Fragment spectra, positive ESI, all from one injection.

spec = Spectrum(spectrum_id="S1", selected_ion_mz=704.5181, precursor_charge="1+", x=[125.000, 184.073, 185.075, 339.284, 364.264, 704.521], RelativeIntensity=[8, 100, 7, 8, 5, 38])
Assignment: Lipid: PC 30:1 (C38H74NO8P, [M+H]+). RT 12.8 min.

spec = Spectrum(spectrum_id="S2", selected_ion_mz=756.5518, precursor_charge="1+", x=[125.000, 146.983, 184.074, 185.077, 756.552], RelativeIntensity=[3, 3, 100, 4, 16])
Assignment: Ion C42H79NO8P+, likely [M+H]+ of C42H78NO8P; structure open. Class: Glycerophospholipids. RT 13.1 min.

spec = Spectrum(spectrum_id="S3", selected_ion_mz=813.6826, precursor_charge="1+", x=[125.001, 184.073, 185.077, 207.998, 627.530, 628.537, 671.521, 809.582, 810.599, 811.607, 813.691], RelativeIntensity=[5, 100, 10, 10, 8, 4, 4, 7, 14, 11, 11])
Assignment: SM 42:2;O2, C47H93N2O6P, [M+H]+; sphingomyelin by its class-specific fragments. RT 13.0 min.

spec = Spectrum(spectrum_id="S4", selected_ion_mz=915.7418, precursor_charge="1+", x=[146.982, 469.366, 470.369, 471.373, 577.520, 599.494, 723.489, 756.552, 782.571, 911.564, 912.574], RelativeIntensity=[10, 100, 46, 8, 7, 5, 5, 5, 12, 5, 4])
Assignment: Ion formula C58H100NaO6+; adduct and structure open. Another ion of the same compound would help confirm this. RT 12.6 min.

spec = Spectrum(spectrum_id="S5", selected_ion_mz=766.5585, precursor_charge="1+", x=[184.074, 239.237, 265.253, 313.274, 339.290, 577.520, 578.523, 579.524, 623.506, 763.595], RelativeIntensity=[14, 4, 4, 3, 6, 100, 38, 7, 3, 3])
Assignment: Ion formula C40H81NO10P+; adduct and structure open. Class: Glycerophospholipids. RT 12.8 min.
Peaks: 239.237 = C16H31O+; 339.290 = C21H39O3+; 577.520 = C37H69O4+ (loss of C3H12NO6P)

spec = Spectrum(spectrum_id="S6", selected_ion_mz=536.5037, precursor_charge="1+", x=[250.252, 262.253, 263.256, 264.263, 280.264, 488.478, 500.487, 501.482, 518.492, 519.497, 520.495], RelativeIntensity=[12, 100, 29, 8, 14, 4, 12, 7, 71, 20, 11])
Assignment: Ion C34H66NO3+, likely [M+H]+ of C34H65NO3; structure open. Class: Sphingolipids. RT 13.1 min.
Peaks: 250.252 = C17H32N+; 262.253 = C18H32N+; 280.264 = C18H34NO+; 500.487 = C34H62NO+ (loss of 2 H2O); 518.492 = C34H64NO2+ (loss of H2O)

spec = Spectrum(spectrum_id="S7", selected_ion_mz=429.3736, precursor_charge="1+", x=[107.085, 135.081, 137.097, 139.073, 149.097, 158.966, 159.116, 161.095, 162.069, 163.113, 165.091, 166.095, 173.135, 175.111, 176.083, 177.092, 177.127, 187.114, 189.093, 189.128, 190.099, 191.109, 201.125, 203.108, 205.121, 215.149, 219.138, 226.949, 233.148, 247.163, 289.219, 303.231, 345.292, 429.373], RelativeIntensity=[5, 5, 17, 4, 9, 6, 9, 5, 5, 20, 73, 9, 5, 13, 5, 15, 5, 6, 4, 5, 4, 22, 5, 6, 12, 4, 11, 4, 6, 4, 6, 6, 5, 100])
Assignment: Ion formula C29H49O2+; adduct and structure open. Class: Prenol lipids. RT 12.6 min.
Peaks: 107.085 = C8H11+; 135.081 = C9H11O+; 137.097 = C9H13O+; 149.097 = C10H13O+; 159.116 = C12H15+; 163.113 = C11H15O+; 165.091 = C10H13O2+; 175.111 = C12H15O+; 177.092 = C11H13O2+; 177.127 = C12H17O+; 189.093 = C12H13O2+; 189.128 = C13H17O+; 203.108 = C13H15O2+; 205.121 = C13H17O2+; 219.138 = C14H19O2+; 289.219 = C19H29O2+ (loss of C10H20); 303.231 = C20H31O2+ (loss of C9H18); 429.373 = C29H49O2+ precursor
Structure candidates for C29H48O2 [M+H]+, most likely first: C=C(C)CCCC(C)CCCC(C)CCCC1(C)CCc2c(C)c(O)c(C)c(C)c2O1: 0.27; other: 0.73

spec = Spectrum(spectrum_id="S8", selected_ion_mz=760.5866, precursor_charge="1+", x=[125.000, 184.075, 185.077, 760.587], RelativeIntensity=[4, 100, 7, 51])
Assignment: PC 34:1, C42H82NO8P, [M+H]+; phosphatidylcholine by its class-specific fragments. Only the total of carbons and double bonds is known. RT 12.7 min.

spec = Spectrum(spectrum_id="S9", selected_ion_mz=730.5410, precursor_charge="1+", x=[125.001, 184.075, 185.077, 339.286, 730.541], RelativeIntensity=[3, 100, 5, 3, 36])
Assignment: PC 32:2, C40H76NO8P, [M+H]+; phosphatidylcholine by its class-specific fragments. RT 12.7 min.

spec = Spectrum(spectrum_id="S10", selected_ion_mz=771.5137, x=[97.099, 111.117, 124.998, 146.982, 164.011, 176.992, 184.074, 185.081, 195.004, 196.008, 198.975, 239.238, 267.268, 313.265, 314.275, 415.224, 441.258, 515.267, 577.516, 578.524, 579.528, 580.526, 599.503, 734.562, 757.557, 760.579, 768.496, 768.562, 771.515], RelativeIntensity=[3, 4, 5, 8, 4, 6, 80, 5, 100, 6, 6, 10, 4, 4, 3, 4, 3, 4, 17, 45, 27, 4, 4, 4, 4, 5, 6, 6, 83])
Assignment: No annotation. RT 12.8 min.

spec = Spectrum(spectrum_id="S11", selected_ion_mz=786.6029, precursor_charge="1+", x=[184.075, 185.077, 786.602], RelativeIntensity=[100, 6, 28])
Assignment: Lipid: PC 36:2 (C44H84NO8P, [M+H]+). Only the total of carbons and double bonds is known. RT 13.2 min.

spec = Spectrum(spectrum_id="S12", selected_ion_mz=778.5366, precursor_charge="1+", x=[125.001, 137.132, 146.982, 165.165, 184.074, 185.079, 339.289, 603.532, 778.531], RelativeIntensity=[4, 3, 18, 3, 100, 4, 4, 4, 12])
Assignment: Lipid PC 36:6 (C44H76NO8P, [M+H]+); chains and positions are not fixed. RT 13.0 min.

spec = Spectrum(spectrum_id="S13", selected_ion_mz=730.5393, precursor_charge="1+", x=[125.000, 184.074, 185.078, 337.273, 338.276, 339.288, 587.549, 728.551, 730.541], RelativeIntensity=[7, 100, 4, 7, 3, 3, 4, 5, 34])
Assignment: Lipid: PC 32:2 (C40H76NO8P, [M+H]+). RT 13.2 min.
Peaks: 337.273 = C21H37O3+; 730.541 = C40H77NO8P+ precursor

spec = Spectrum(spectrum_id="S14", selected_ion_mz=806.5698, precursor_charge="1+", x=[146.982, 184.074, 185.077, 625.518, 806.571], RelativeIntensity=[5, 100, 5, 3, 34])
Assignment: Ion C46H81NO8P+, likely [M+H]+ of C46H80NO8P; structure open. Class: Glycerophospholipids. RT 12.6 min.

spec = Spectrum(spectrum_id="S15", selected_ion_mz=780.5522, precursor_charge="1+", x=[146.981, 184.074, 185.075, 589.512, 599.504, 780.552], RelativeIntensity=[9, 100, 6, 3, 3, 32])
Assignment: Ion C44H79NO8P+, likely [M+H]+ of C44H78NO8P; structure open. Class: Glycerophospholipids. RT 12.7 min.

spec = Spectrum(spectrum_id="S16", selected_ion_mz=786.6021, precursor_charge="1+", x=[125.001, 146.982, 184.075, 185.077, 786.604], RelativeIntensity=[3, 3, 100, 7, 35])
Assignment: Ion formula C44H85NO8P+; adduct and structure open. RT 12.7 min.

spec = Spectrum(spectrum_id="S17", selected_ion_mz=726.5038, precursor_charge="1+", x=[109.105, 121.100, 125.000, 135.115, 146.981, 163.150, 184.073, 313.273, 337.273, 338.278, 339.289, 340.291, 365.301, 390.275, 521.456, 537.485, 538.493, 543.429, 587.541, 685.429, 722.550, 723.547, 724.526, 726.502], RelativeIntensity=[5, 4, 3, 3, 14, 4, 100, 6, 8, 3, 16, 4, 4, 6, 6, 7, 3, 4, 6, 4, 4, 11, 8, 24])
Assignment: Ion formula C38H74NNaO8P+; adduct and structure open. Class: Glycerophospholipids. RT 12.5 min.
Peaks: 313.273 = C19H37O3+; 587.541 = C37H72NaO3+ (loss of CH2NO5P); 726.502 = C38H74NNaO8P+ precursor

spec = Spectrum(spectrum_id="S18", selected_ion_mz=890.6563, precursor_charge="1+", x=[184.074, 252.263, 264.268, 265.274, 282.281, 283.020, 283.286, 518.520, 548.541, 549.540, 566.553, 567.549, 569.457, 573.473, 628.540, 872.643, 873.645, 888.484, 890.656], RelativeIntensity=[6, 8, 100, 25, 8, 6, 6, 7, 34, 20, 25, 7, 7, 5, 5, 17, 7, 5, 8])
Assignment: Ion C48H92NO13+, likely [M+H]+ of C48H91NO13; structure open. Class: Sphingolipids. RT 12.8 min.
Peaks: 264.268 = C18H34N+; 282.281 = C18H36NO+; 548.541 = C36H70NO2+; 566.553 = C36H72NO3+; 573.473 = C33H65O7+; 872.643 = C48H90NO12+ (loss of H2O); 890.656 = C48H92NO13+ precursor

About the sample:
Organism: Homo sapiens
MS platform: maXis
Sample: extract: ethyl acetate:methanol:water 2:2:1; clinical group: cystic fibrosis; material: lung tissue
Title: Cystic Fibrosis Human lung tissue
Tags: cystic fibrosis, human tissue, lung
